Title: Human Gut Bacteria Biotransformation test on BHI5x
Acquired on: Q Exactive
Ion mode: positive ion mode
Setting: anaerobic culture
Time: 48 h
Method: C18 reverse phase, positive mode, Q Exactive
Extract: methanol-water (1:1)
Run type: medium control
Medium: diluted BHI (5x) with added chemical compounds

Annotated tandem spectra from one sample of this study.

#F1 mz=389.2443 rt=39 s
70.0656/496(C4H8N+)  72.0812/578(C4H10N+)  74.0604/67(C3H8NO+)  84.0447/53(C4H6NO+)  84.0811/277(C5H10N+)  86.0967/1000(C5H12N+)  110.0715/77  116.0708/86(C5H10NO2+)  127.0869/47(C6H11N2O+)  129.1025/483(C6H13N2O+)  143.1182/97(C7H15N2O+)  157.0976/49(C7H13N2O2+)  171.1131/115(C8H15N2O2+)  173.1287/92(C8H17N2O2+)  185.1652/47(C10H21N2O+)  187.1081/71(C8H15N2O3+)  201.1237/74(C9H17N2O3+)  219.1344/89(C9H19N2O4+)  258.1465/50  270.1804/47  276.1682/73  389.2483/289(C22H33N2O4+ precursor)
Call: Formula only (level 4): C22H32N2O4, [M+H]+.

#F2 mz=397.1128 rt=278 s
63.8998/24  70.0655/314(C4H8N+)  86.0968/224(C5H12N+)  116.0709/438(C5H10NO2+)  121.0658/26(C8H9O+)  129.1033/29(C6H13N2O+)  146.8100/30  155.0318/130(C5H8NaO4+)  229.1559/58  265.0701/522(C12H10N4NaO2+)  279.0863/66  307.0809/185(C14H12N4NaO3+ loss of C3H6O3)  333.0767/36  379.1013/42(C17H16N4NaO5+ loss of H2O)  397.1128/1000(C17H18N4NaO6+ precursor)
Call: Ion C17H18N4NaO6+, likely [M+Na]+ of C17H18N4O6; structure open. This ion alone may not settle the call.

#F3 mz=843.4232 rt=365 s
70.0656/183(C4H8N+)  91.8919/130  174.1485/75(C9H20NO2+)  195.0747/128  234.1034/70(C15H12N3+)  235.0702/80  263.0636/125  304.1992/169  308.1595/212  344.9977/83  361.2238/82  407.2270/605  455.0991/71  504.2808/1000  603.3505/342  843.4232/130(C38H60N8NaO12+ precursor)
Call: Ion C38H60N8NaO12+, likely [M+Na]+ of C38H60N8O12; structure open. This ion alone may not settle the call.

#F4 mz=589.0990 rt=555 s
147.0444/76(C9H7O2+)  153.0184/526(C7H5O4+)  163.0393/67(C9H7O3+)  171.0289/48(C7H7O5+)  259.0609/42(C14H11O5+)  273.0398/942(C14H9O6+)  285.0409/109(C15H9O6+)  289.0715/129(C15H13O6+)  299.0556/1000(C16H11O6+)  302.0428/172(C15H10O7+•)  303.0506/314(C15H11O7+)
Call: Composition C30H21O13+; not identified further.

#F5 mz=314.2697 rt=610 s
57.0705/682(C4H9+)  67.0548/224(C5H7+)  69.0704/190(C5H9+)  81.0701/283(C6H9+)  83.0859/181(C6H11+)  95.0856/265(C7H11+)  107.0856/202(C8H11+)  109.1015/492(C8H13+)  123.1168/403(C9H15+)  127.1121/568(C8H15O+)  135.1169/273(C10H15+)  153.1279/372(C10H17O+)  155.1069/222(C9H15O2+)  169.1229/196(C10H17O2+)  170.1182/294(C9H16NO2+)  172.1335/654(C9H18NO2+)  173.1177/402(C9H17O3+)  186.1488/188(C10H20NO2+)  187.1335/396(C10H19O3+)  261.2216/223(C18H29O+ loss of 2 H2O + NH3)  279.2325/1000(C18H31O2+ loss of H2O + NH3)  296.2591/619(C18H34NO2+ loss of H2O)
Call: Composition C18H36NO3+; not identified further. Class: Fatty Acyls.
